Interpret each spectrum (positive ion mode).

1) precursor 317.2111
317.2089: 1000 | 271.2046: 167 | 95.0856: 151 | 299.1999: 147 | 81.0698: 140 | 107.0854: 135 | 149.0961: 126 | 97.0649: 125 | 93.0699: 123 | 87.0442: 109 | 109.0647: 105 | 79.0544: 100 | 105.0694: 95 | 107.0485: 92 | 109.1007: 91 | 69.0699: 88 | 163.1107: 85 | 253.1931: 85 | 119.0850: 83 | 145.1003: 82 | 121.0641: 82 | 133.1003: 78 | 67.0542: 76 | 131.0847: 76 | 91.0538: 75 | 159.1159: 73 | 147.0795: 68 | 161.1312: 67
Tentative: 7-ethenyl-1,4a,7-trimethyl-6-oxo-2,3,4,8,8a,9,10,10a-octahydrophenanthrene-1-carboxylic acid (C20H28O3, [M+H]+), C1(=O)C=C2C(CCC3C(C)(C(=O)O)CCCC23C)CC1(C)C=C, or a close isomer. The spectrum does not separate it from C=CC1(C)CC2=C(CC1=O)C1(C)CCCC(C)(C(=O)O)C1CC2. RT = 5.9 min.
Assigned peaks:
- 67.0542 = C5H7+
- 69.0699 = C5H9+
- 79.0544 = C6H7+
- 81.0698 = C6H9+
- 91.0538 = C7H7+
- 93.0699 = C7H9+
- 95.0856 = C7H11+
- 105.0694 = C8H9+
- 107.0485 = C7H7O+
- 107.0854 = C8H11+
- 109.1007 = C8H13+
- 119.0850 = C9H11+
- 121.0641 = C8H9O+
- 131.0847 = C10H11+
- 133.1003 = C10H13+
- 145.1003 = C11H13+
- 147.0795 = C10H11O+
- 149.0961 = C10H13O+
- 159.1159 = C12H15+
- 163.1107 = C11H15O+
- 271.2046 = C19H27O+ (loss of CH2O2)
- 317.2089 = C20H29O3+ precursor

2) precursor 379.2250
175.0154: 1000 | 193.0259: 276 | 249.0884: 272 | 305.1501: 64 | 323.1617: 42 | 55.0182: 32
No confident match or formula. RT = 6.2 min

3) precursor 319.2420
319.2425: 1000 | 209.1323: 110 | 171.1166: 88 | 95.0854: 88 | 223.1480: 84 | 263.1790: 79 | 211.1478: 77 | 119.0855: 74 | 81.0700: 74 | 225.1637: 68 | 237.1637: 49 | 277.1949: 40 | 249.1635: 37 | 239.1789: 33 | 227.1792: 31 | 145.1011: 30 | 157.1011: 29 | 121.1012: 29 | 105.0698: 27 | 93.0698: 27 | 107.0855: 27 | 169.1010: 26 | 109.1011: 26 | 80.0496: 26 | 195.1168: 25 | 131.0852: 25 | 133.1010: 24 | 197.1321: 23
Ion formula C24H31+; adduct and structure open. RT = 5.4 min.
Assigned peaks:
- 81.0700 = C6H9+
- 93.0698 = C7H9+
- 95.0854 = C7H11+
- 105.0698 = C8H9+
- 107.0855 = C8H11+
- 109.1011 = C8H13+
- 119.0855 = C9H11+
- 121.1012 = C9H13+
- 131.0852 = C10H11+
- 133.1010 = C10H13+
- 145.1011 = C11H13+
- 157.1011 = C12H13+
- 169.1010 = C13H13+
- 171.1166 = C13H15+
- 195.1168 = C15H15+
- 197.1321 = C15H17+
- 209.1323 = C16H17+
- 211.1478 = C16H19+
- 223.1480 = C17H19+ (loss of C7H12)
- 225.1637 = C17H21+ (loss of C7H10)
- 227.1792 = C17H23+ (loss of C7H8)
- 237.1637 = C18H21+ (loss of C6H10)
- 239.1789 = C18H23+ (loss of C6H8)
- 249.1635 = C19H21+ (loss of C5H10)
- 263.1790 = C20H23+ (loss of C4H8)
- 277.1949 = C21H25+ (loss of C3H6)
- 319.2425 = C24H31+ precursor

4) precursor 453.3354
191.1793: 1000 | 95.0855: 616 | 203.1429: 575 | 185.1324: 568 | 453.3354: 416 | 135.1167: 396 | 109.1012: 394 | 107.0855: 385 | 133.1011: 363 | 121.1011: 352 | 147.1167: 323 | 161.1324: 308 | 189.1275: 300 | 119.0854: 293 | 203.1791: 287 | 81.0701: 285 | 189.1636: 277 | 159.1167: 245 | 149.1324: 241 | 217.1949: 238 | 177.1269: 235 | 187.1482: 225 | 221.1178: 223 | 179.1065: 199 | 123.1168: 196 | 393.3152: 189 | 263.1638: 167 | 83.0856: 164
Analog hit: Trametenolic acid | CC(C)=CCCC(C(=O)O)C1CCC2(C)C3=C(CCC12C)C1(C)CCC(O)C(C)(C)C1CC3 | [M+H-H2O]+ | delta +13.9793 | +O -H2. Ion formula C30H45O3+. Treat the relationship as a lead only. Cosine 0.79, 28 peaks. RT = 8.2 min.
Assigned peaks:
- 81.0701 = C6H9+
- 83.0856 = C6H11+
- 95.0855 = C7H11+
- 107.0855 = C8H11+
- 109.1012 = C8H13+
- 119.0854 = C9H11+
- 121.1011 = C9H13+
- 123.1168 = C9H15+
- 133.1011 = C10H13+
- 135.1167 = C10H15+
- 147.1167 = C11H15+
- 149.1324 = C11H17+
- 159.1167 = C12H15+
- 161.1324 = C12H17+
- 185.1324 = C14H17+
- 187.1482 = C14H19+
- 189.1275 = C13H17O+
- 189.1636 = C14H21+
- 191.1793 = C14H23+
- 203.1429 = C14H19O+
- 203.1791 = C15H23+
- 453.3354 = C30H45O3+ precursor

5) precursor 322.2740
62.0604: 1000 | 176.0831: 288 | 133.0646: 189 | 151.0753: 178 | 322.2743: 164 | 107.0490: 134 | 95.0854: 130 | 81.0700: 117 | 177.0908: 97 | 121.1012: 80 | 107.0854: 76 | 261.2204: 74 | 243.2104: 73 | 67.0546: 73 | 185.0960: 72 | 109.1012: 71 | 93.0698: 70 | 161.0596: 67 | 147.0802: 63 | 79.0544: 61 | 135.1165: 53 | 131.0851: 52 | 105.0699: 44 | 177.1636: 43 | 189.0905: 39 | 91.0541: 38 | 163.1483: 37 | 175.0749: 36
Lipid: NAE 18:3 (C20H35NO2, [M+H]+). RT = 5.7 min.
Assigned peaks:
- 62.0604 = C2H8NO+
- 67.0546 = C5H7+
- 79.0544 = C6H7+
- 81.0700 = C6H9+
- 93.0698 = C7H9+
- 95.0854 = C7H11+
- 105.0699 = C8H9+
- 107.0490 = C7H7O+
- 107.0854 = C8H11+
- 109.1012 = C8H13+
- 121.1012 = C9H13+
- 131.0851 = C10H11+
- 133.0646 = C9H9O+
- 135.1165 = C10H15+
- 147.0802 = C10H11O+
- 151.0753 = C9H11O2+
- 177.0908 = C11H13O2+
- 177.1636 = C13H21+
- 243.2104 = C18H27+ (loss of C2H9NO2)
- 261.2204 = C18H29O+ (loss of C2H7NO)
- 322.2743 = C20H36NO2+ precursor

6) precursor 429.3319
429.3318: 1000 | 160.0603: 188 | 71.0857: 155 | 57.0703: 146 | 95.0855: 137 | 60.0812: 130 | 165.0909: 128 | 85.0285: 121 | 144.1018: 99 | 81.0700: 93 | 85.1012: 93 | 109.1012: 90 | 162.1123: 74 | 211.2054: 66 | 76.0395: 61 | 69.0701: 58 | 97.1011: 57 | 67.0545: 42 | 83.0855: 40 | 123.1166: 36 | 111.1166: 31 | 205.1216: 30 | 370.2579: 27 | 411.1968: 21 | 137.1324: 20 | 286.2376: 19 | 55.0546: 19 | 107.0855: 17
C23H45N2O5+; most likely C23H44N2O5 as [M+H]+. No structure assigned. RT = 5.7 min.
Assigned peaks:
- 55.0546 = C4H7+
- 57.0703 = C4H9+
- 60.0812 = C3H10N+
- 67.0545 = C5H7+
- 69.0701 = C5H9+
- 71.0857 = C5H11+
- 76.0395 = C2H6NO2+
- 81.0700 = C6H9+
- 83.0855 = C6H11+
- 85.0285 = C4H5O2+
- 85.1012 = C6H13+
- 95.0855 = C7H11+
- 97.1011 = C7H13+
- 107.0855 = C8H11+
- 109.1012 = C8H13+
- 111.1166 = C8H15+
- 123.1166 = C9H15+
- 137.1324 = C10H17+
- 144.1018 = C7H14NO2+
- 160.0603 = C6H10NO4+
- 162.1123 = C7H16NO3+
- 165.0909 = C10H13O2+
- 205.1216 = C13H17O2+
- 211.2054 = C14H27O+
- 286.2376 = C16H32NO3+
- 370.2579 = C20H36NO5+ (loss of C3H9N)
- 429.3318 = C23H45N2O5+ precursor
Candidates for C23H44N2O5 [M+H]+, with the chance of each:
- CCCCCCCCCCCCCC(=O)NCC(=O)OC(CC(=O)[O-])C[N+](C)(C)C (in silico): 0.22
- something else: 0.78

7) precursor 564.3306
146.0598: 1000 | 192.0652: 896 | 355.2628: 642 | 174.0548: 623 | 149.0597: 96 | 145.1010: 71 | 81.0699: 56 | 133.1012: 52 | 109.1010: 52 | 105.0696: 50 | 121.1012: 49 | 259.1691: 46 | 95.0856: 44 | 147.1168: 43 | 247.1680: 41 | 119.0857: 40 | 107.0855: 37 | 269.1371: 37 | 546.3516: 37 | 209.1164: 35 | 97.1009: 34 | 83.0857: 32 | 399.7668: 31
C34H46NO6+; most likely C34H45NO6 as [M+H]+. No structure assigned. Likely class: Steroids and steroid derivatives. RT = 6.0 min.
Assigned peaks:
- 81.0699 = C6H9+
- 95.0856 = C7H11+
- 105.0696 = C8H9+
- 109.1010 = C8H13+
- 119.0857 = C9H11+
- 121.1012 = C9H13+
- 133.1012 = C10H13+
- 145.1010 = C11H13+
- 146.0598 = C9H8NO+
- 147.1168 = C11H15+
- 149.0597 = C9H9O2+
- 174.0548 = C10H8NO2+
- 192.0652 = C10H10NO3+
- 259.1691 = C17H23O2+
- 355.2628 = C24H35O2+
Candidates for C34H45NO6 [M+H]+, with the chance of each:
- CC(CCC(=O)O)C1CCC2C3C(=O)CC4CC(OC(=O)CC5C(=O)Nc6ccccc65)CCC4(C)C3CCC12C (in silico): 0.14
- CC(CCC(=O)O)C1CCC2C3CCC4CC(OC(=O)CC5C(=O)Nc6ccccc65)CCC4(C)C3CC(=O)C12C (in silico): 0.05
- something else: 0.81

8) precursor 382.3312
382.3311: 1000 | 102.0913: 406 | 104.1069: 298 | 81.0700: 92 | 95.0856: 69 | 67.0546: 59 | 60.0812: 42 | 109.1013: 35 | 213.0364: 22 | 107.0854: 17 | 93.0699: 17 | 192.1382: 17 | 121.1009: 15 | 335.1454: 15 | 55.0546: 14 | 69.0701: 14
Ion formula C23H44NO3+; adduct and structure open. RT = 5.6 min.
Assigned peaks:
- 60.0812 = C3H10N+
- 67.0546 = C5H7+
- 81.0700 = C6H9+
- 93.0699 = C7H9+
- 95.0856 = C7H11+
- 102.0913 = C5H12NO+
- 104.1069 = C5H14NO+
- 107.0854 = C8H11+
- 109.1013 = C8H13+
- 192.1382 = C12H18NO+
- 382.3311 = C23H44NO3+ precursor

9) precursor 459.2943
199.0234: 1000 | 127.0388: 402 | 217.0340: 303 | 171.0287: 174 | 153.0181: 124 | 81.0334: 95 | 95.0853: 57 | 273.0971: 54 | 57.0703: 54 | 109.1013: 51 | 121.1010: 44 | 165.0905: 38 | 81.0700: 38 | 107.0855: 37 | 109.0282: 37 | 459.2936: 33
C24H43O8+; most likely C24H42O8 as [M+H]+. No structure assigned. RT = 8.0 min.
Assigned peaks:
- 57.0703 = C4H9+
- 81.0334 = C5H5O+
- 95.0853 = C7H11+
- 109.1013 = C8H13+
- 121.1010 = C9H13+
- 127.0388 = C6H7O3+
- 153.0181 = C7H5O4+
- 171.0287 = C7H7O5+
- 199.0234 = C8H7O6+
- 217.0340 = C8H9O7+
- 273.0971 = C12H17O7+
- 459.2936 = C24H43O8+ precursor
Candidates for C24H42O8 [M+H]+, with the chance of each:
- tetrabutyl butane-1,2,3,4-tetracarboxylate, CCCCOC(=O)CC(C(=O)OCCCC)C(CC(=O)OCCCC)C(=O)OCCCC: 0.37
- tetrakis(2-methylpropyl) butane-1,2,3,4-tetracarboxylate, CC(C)COC(=O)CC(C(=O)OCC(C)C)C(CC(=O)OCC(C)C)C(=O)OCC(C)C: 0.13
- tetrabutan-2-yl butane-1,2,3,4-tetracarboxylate, CCC(C)OC(=O)CC(C(=O)OC(C)CC)C(CC(=O)OC(C)CC)C(=O)OC(C)CC: 0.04
- tetratert-butyl butane-1,2,3,4-tetracarboxylate, CC(C)(C)OC(=O)CC(C(=O)OC(C)(C)C)C(CC(=O)OC(C)(C)C)C(=O)OC(C)(C)C: 0.03
- something else: 0.43

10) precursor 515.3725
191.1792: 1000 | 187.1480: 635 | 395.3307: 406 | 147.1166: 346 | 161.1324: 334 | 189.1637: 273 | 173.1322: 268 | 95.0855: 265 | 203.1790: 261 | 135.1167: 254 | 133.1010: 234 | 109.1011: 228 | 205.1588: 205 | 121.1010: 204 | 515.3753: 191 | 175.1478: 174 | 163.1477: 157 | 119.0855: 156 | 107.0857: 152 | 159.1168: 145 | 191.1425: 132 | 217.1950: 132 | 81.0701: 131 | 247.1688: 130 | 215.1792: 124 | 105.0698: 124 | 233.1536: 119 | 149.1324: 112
Ion formula C32H51O5+; adduct and structure open. RT = 8.6 min.
Assigned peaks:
- 81.0701 = C6H9+
- 95.0855 = C7H11+
- 105.0698 = C8H9+
- 107.0857 = C8H11+
- 109.1011 = C8H13+
- 119.0855 = C9H11+
- 121.1010 = C9H13+
- 133.1010 = C10H13+
- 135.1167 = C10H15+
- 147.1166 = C11H15+
- 149.1324 = C11H17+
- 159.1168 = C12H15+
- 161.1324 = C12H17+
- 163.1477 = C12H19+
- 173.1322 = C13H17+
- 175.1478 = C13H19+
- 187.1480 = C14H19+
- 189.1637 = C14H21+
- 191.1425 = C13H19O+
- 191.1792 = C14H23+
- 203.1790 = C15H23+
- 205.1588 = C14H21O+
- 215.1792 = C16H23+
- 217.1950 = C16H25+
- 233.1536 = C15H21O2+
- 247.1688 = C16H23O2+
- 395.3307 = C28H43O+
- 515.3753 = C32H51O5+ precursor

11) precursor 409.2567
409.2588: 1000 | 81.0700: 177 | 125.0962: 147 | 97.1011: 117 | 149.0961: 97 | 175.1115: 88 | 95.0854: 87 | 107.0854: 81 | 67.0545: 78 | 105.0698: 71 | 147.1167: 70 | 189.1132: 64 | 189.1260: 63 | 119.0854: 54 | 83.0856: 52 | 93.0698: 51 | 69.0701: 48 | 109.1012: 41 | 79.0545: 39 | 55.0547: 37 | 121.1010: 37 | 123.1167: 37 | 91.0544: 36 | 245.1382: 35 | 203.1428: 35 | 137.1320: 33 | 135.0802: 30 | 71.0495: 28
Ion C23H37O6+; neutral C23H36O6, RDBE 6; structure open. RT = 5.1 min.
Assigned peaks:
- 55.0547 = C4H7+
- 67.0545 = C5H7+
- 69.0701 = C5H9+
- 71.0495 = C4H7O+
- 79.0545 = C6H7+
- 81.0700 = C6H9+
- 83.0856 = C6H11+
- 91.0544 = C7H7+
- 93.0698 = C7H9+
- 95.0854 = C7H11+
- 97.1011 = C7H13+
- 105.0698 = C8H9+
- 107.0854 = C8H11+
- 109.1012 = C8H13+
- 119.0854 = C9H11+
- 121.1010 = C9H13+
- 123.1167 = C9H15+
- 125.0962 = C8H13O+
- 135.0802 = C9H11O+
- 137.1320 = C10H17+
- 147.1167 = C11H15+
- 149.0961 = C10H13O+
- 175.1115 = C12H15O+
- 203.1428 = C14H19O+
- 245.1382 = C12H21O5+
- 409.2588 = C23H37O6+ precursor

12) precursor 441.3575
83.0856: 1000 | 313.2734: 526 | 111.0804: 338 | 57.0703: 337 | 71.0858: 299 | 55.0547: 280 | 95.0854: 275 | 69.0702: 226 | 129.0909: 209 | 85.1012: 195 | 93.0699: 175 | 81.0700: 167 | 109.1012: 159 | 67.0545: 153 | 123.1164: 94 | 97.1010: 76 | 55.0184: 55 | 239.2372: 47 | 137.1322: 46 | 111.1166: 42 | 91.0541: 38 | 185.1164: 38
Best ion formula, uncertain: C26H49O5+. Another ion of the same compound would help confirm this. RT = 8.4 min.
Assigned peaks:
- 55.0184 = C3H3O+
- 55.0547 = C4H7+
- 57.0703 = C4H9+
- 67.0545 = C5H7+
- 69.0702 = C5H9+
- 71.0858 = C5H11+
- 81.0700 = C6H9+
- 83.0856 = C6H11+
- 85.1012 = C6H13+
- 93.0699 = C7H9+
- 95.0854 = C7H11+
- 97.1010 = C7H13+
- 109.1012 = C8H13+
- 111.0804 = C7H11O+
- 111.1166 = C8H15+
- 123.1164 = C9H15+
- 129.0909 = C7H13O2+
- 137.1322 = C10H17+
- 239.2372 = C16H31O+
- 313.2734 = C19H37O3+

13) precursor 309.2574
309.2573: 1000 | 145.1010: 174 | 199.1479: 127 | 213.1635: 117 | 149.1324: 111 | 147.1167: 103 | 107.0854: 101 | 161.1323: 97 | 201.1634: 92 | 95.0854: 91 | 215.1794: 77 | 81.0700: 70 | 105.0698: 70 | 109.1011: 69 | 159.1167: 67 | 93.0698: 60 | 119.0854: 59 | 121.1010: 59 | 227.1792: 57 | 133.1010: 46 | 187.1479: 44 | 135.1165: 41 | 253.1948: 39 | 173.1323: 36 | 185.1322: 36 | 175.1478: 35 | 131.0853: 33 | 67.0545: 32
Ion formula C23H33+; adduct and structure open. Another ion of the same compound would help confirm this. RT = 5.2 min.
Assigned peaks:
- 67.0545 = C5H7+
- 81.0700 = C6H9+
- 93.0698 = C7H9+
- 95.0854 = C7H11+
- 105.0698 = C8H9+
- 107.0854 = C8H11+
- 109.1011 = C8H13+
- 119.0854 = C9H11+
- 121.1010 = C9H13+
- 131.0853 = C10H11+
- 133.1010 = C10H13+
- 135.1165 = C10H15+
- 145.1010 = C11H13+
- 147.1167 = C11H15+
- 149.1324 = C11H17+
- 159.1167 = C12H15+
- 161.1323 = C12H17+
- 173.1323 = C13H17+
- 175.1478 = C13H19+
- 185.1322 = C14H17+
- 187.1479 = C14H19+
- 199.1479 = C15H19+
- 201.1634 = C15H21+
- 213.1635 = C16H21+ (loss of C7H12)
- 215.1794 = C16H23+ (loss of C7H10)
- 227.1792 = C17H23+ (loss of C6H10)
- 253.1948 = C19H25+ (loss of C4H8)
- 309.2573 = C23H33+ precursor

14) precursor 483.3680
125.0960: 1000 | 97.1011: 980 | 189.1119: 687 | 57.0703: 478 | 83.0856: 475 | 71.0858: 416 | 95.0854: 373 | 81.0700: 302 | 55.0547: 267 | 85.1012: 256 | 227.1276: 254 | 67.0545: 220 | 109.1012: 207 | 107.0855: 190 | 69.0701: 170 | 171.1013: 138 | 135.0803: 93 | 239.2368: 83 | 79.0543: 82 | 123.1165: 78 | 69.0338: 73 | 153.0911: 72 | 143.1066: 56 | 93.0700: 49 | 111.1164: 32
No confident match or formula. RT = 8.4 min

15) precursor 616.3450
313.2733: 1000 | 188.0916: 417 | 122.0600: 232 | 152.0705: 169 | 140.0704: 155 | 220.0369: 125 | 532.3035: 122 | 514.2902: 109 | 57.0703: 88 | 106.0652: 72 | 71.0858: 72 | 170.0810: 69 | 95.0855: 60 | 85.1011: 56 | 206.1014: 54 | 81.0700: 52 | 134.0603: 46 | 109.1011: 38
C27H55NO12P+; most likely C27H54NO12P as [M+H]+. No structure assigned. RT = 6.0 min.
Assigned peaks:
- 57.0703 = C4H9+
- 71.0858 = C5H11+
- 81.0700 = C6H9+
- 85.1011 = C6H13+
- 95.0855 = C7H11+
- 106.0652 = C7H8N+
- 122.0600 = C7H8NO+
- 134.0603 = C8H8NO+
- 140.0704 = C7H10NO2+
- 152.0705 = C8H10NO2+
- 170.0810 = C8H12NO3+
- 188.0916 = C8H14NO4+
- 206.1014 = C8H16NO5+
- 220.0369 = C7H11NO5P+
- 313.2733 = C19H37O3+
- 532.3035 = C26H47NO8P+ (loss of CH8O4)
Candidates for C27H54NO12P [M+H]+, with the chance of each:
- CCCCCCCCCCCCCCCC(=O)OCC(O)COP(=O)(O)OCCNCC1(O)OCC(O)C(O)C1O: 0.24
- CCCCCCCCCCCCCCCC(=O)OC(CO)COP(=O)(O)OCCNCC1(O)OCC(O)C(O)C1O: 0.09
- something else: 0.67

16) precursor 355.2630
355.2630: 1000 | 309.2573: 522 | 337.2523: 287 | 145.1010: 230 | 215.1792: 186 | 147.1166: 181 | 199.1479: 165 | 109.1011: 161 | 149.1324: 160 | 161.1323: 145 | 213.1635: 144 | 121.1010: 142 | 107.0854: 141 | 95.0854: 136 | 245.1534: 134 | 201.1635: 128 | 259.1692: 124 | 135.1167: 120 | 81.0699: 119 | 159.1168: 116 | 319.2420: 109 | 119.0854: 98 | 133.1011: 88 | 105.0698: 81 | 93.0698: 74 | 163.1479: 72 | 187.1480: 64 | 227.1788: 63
Neutral formula C24H38O4 ([M+H-2H2O]+); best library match 12-Ketolithocholic acid, SMILES CC(CCC(=O)O)C1CCC2C3CCC4CC(O)CCC4(C)C3CC(=O)C12C. Stereochemistry is not determined. RT = 5.2 min.
Assigned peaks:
- 95.0854 = C7H11+
- 105.0698 = C8H9+
- 107.0854 = C8H11+
- 109.1011 = C8H13+
- 119.0854 = C9H11+
- 121.1010 = C9H13+
- 133.1011 = C10H13+
- 135.1167 = C10H15+
- 145.1010 = C11H13+
- 147.1166 = C11H15+
- 149.1324 = C11H17+
- 159.1168 = C12H15+
- 161.1323 = C12H17+
- 163.1479 = C12H19+
- 187.1480 = C14H19+
- 199.1479 = C15H19+
- 201.1635 = C15H21+
- 213.1635 = C16H21+
- 215.1792 = C16H23+
- 227.1788 = C17H23+
- 245.1534 = C16H21O2+
- 259.1692 = C17H23O2+ (loss of C7H12)
- 309.2573 = C23H33+ (loss of CH2O2)
- 319.2420 = C24H31+ (loss of 2 H2O)
- 337.2523 = C24H33O+ (loss of H2O)
- 355.2630 = C24H35O2+ precursor

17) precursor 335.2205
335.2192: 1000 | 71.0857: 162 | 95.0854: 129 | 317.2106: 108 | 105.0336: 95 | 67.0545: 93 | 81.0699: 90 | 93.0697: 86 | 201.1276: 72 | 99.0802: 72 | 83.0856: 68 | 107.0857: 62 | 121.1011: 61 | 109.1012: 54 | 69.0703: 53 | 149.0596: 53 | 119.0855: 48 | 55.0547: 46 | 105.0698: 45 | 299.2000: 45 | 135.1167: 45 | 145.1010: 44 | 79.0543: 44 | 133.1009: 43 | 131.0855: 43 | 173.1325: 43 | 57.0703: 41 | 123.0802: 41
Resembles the [M+H]+ spectrum of FA 20:3;O2 (m/z 339.2530); the precursor differs by -H4. Likely C20H30O4, observed as [M+H]+. The link is tentative. RT = 6.0 min.
Assigned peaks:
- 55.0547 = C4H7+
- 57.0703 = C4H9+
- 67.0545 = C5H7+
- 69.0703 = C5H9+
- 71.0857 = C5H11+
- 79.0543 = C6H7+
- 81.0699 = C6H9+
- 83.0856 = C6H11+
- 93.0697 = C7H9+
- 95.0854 = C7H11+
- 105.0336 = C7H5O+
- 105.0698 = C8H9+
- 107.0857 = C8H11+
- 109.1012 = C8H13+
- 119.0855 = C9H11+
- 121.1011 = C9H13+
- 123.0802 = C8H11O+
- 131.0855 = C10H11+
- 133.1009 = C10H13+
- 135.1167 = C10H15+
- 145.1010 = C11H13+
- 149.0596 = C9H9O2+
- 173.1325 = C13H17+
- 299.2000 = C20H27O2+ (loss of 2 H2O)
- 335.2192 = C20H31O4+ precursor

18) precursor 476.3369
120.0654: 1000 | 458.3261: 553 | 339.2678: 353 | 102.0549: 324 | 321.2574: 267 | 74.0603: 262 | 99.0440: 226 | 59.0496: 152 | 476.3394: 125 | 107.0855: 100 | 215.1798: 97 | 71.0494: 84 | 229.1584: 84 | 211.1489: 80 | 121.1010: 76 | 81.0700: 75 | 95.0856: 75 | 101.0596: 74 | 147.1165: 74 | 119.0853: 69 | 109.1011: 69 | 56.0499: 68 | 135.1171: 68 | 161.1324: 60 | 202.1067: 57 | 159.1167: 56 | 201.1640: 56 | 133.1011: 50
Ion formula C28H46NO5+; adduct and structure open. Likely class: Steroids and steroid derivatives. RT = 5.1 min.
Assigned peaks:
- 56.0499 = C3H6N+
- 59.0496 = C3H7O+
- 71.0494 = C4H7O+
- 74.0603 = C3H8NO+
- 81.0700 = C6H9+
- 95.0856 = C7H11+
- 99.0440 = C5H7O2+
- 101.0596 = C5H9O2+
- 102.0549 = C4H8NO2+
- 107.0855 = C8H11+
- 109.1011 = C8H13+
- 119.0853 = C9H11+
- 120.0654 = C4H10NO3+
- 121.1010 = C9H13+
- 133.1011 = C10H13+
- 135.1171 = C10H15+
- 147.1165 = C11H15+
- 159.1167 = C12H15+
- 161.1324 = C12H17+
- 201.1640 = C15H21+
- 202.1067 = C9H16NO4+
- 211.1489 = C16H19+
- 215.1798 = C16H23+
- 229.1584 = C16H21O+
- 339.2678 = C24H35O+
- 458.3261 = C28H44NO4+ (loss of H2O)
- 476.3394 = C28H46NO5+ precursor

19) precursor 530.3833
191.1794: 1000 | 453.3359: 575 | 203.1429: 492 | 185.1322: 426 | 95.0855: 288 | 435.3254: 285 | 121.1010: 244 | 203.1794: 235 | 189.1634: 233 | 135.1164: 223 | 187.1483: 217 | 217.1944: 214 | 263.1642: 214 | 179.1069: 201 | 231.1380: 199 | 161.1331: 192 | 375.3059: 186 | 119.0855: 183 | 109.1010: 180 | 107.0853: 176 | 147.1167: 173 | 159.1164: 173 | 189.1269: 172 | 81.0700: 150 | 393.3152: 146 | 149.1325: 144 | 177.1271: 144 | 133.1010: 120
Ion formula C32H52NO5+; adduct and structure open. RT = 8.3 min.
Assigned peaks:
- 81.0700 = C6H9+
- 95.0855 = C7H11+
- 107.0853 = C8H11+
- 109.1010 = C8H13+
- 119.0855 = C9H11+
- 121.1010 = C9H13+
- 133.1010 = C10H13+
- 135.1164 = C10H15+
- 147.1167 = C11H15+
- 149.1325 = C11H17+
- 159.1164 = C12H15+
- 161.1331 = C12H17+
- 177.1271 = C12H17O+
- 179.1069 = C11H15O2+
- 185.1322 = C14H17+
- 187.1483 = C14H19+
- 189.1269 = C13H17O+
- 189.1634 = C14H21+
- 191.1794 = C14H23+
- 203.1429 = C14H19O+
- 203.1794 = C15H23+
- 217.1944 = C16H25+
- 231.1380 = C15H19O2+
- 263.1642 = C16H23O3+
- 393.3152 = C28H41O+
- 435.3254 = C30H43O2+ (loss of C2H9NO3)
- 453.3359 = C30H45O3+ (loss of C2H7NO2)

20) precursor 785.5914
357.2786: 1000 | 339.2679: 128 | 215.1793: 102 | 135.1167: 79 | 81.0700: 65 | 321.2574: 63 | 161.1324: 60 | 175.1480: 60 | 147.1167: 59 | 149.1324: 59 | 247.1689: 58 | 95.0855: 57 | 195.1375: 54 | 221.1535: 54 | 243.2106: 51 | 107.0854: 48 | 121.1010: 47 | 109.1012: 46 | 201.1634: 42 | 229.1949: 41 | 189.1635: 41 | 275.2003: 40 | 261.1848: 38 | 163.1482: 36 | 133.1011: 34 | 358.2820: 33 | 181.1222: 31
Ion formula C48H81O8+; adduct and structure open. RT = 5.8 min.
Assigned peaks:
- 81.0700 = C6H9+
- 95.0855 = C7H11+
- 107.0854 = C8H11+
- 109.1012 = C8H13+
- 121.1010 = C9H13+
- 135.1167 = C10H15+
- 147.1167 = C11H15+
- 149.1324 = C11H17+
- 161.1324 = C12H17+
- 175.1480 = C13H19+
- 189.1635 = C14H21+
- 195.1375 = C12H19O2+
- 201.1634 = C15H21+
- 215.1793 = C16H23+
- 221.1535 = C14H21O2+
- 229.1949 = C17H25+
- 243.2106 = C18H27+
- 247.1689 = C16H23O2+
- 321.2574 = C24H33+
- 339.2679 = C24H35O+
- 357.2786 = C24H37O2+
Candidates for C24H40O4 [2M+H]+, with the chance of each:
- Deoxycholic acid, CC(CCC(=O)O)C1CCC2C3CCC4CC(O)CCC4(C)C3CC(O)C12C: 0.30
- ChenoDeoxyCholic acid, CC(CCC(=O)O)C1CCC2C3C(O)CC4CC(O)CCC4(C)C3CCC12C: 0.14
- Hyodeoxycholic acid, CC(CCC(=O)O)C1CCC2C3CC(O)C4CC(O)CCC4(C)C3CCC12C: 0.07
- 1beta,3alpha-Dihydroxy-5beta-cholan-24-oic Acid, CC(CCC(=O)O)C1CCC2C3CCC4CC(O)CC(O)C4(C)C3CCC12C: 0.04
- CC(CCC(=O)O)C1CCC2C3CCC4CC(O)CCC4(C)C3C(O)CC12C: 0.04
- something else: 0.41

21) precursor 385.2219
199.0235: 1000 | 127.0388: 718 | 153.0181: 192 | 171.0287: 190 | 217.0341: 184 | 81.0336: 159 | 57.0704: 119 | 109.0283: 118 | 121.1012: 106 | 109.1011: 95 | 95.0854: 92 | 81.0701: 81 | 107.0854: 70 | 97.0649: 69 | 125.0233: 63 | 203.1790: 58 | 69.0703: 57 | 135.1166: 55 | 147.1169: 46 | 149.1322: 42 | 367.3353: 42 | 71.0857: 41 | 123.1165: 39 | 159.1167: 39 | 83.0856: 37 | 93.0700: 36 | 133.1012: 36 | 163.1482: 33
Ion formula C20H33O7+; adduct and structure open. RT = 8.1 min.
Assigned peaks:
- 57.0704 = C4H9+
- 69.0703 = C5H9+
- 71.0857 = C5H11+
- 81.0336 = C5H5O+
- 81.0701 = C6H9+
- 95.0854 = C7H11+
- 97.0649 = C6H9O+
- 107.0854 = C8H11+
- 109.0283 = C6H5O2+
- 109.1011 = C8H13+
- 121.1012 = C9H13+
- 125.0233 = C6H5O3+
- 127.0388 = C6H7O3+
- 135.1166 = C10H15+
- 147.1169 = C11H15+
- 149.1322 = C11H17+
- 153.0181 = C7H5O4+
- 171.0287 = C7H7O5+
- 199.0235 = C8H7O6+
- 203.1790 = C15H23+
- 217.0341 = C8H9O7+

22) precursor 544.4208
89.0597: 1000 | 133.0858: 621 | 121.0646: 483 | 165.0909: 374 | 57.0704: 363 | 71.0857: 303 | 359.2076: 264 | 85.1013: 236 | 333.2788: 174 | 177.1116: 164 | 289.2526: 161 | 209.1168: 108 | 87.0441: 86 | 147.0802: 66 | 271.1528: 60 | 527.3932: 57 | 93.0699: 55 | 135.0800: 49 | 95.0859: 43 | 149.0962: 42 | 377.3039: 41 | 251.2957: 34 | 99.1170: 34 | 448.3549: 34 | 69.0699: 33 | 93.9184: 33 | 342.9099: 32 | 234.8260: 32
C30H58NO7+; most likely C30H54O7 as [M+NH4]+. No structure assigned. RT = 7.8 min.
Assigned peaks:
- 57.0704 = C4H9+
- 71.0857 = C5H11+
- 85.1013 = C6H13+
- 87.0441 = C4H7O2+
- 93.0699 = C7H9+
- 95.0859 = C7H11+
- 121.0646 = C8H9O+
- 135.0800 = C9H11O+
- 147.0802 = C10H11O+
- 149.0962 = C10H13O+
- 165.0909 = C10H13O2+
- 209.1168 = C12H17O3+
- 289.2526 = C20H33O+
- 527.3932 = C30H55O7+ (loss of NH3)

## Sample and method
Source given for the study: environmental samples
Mass spectrometer: Q Exactive
Preparation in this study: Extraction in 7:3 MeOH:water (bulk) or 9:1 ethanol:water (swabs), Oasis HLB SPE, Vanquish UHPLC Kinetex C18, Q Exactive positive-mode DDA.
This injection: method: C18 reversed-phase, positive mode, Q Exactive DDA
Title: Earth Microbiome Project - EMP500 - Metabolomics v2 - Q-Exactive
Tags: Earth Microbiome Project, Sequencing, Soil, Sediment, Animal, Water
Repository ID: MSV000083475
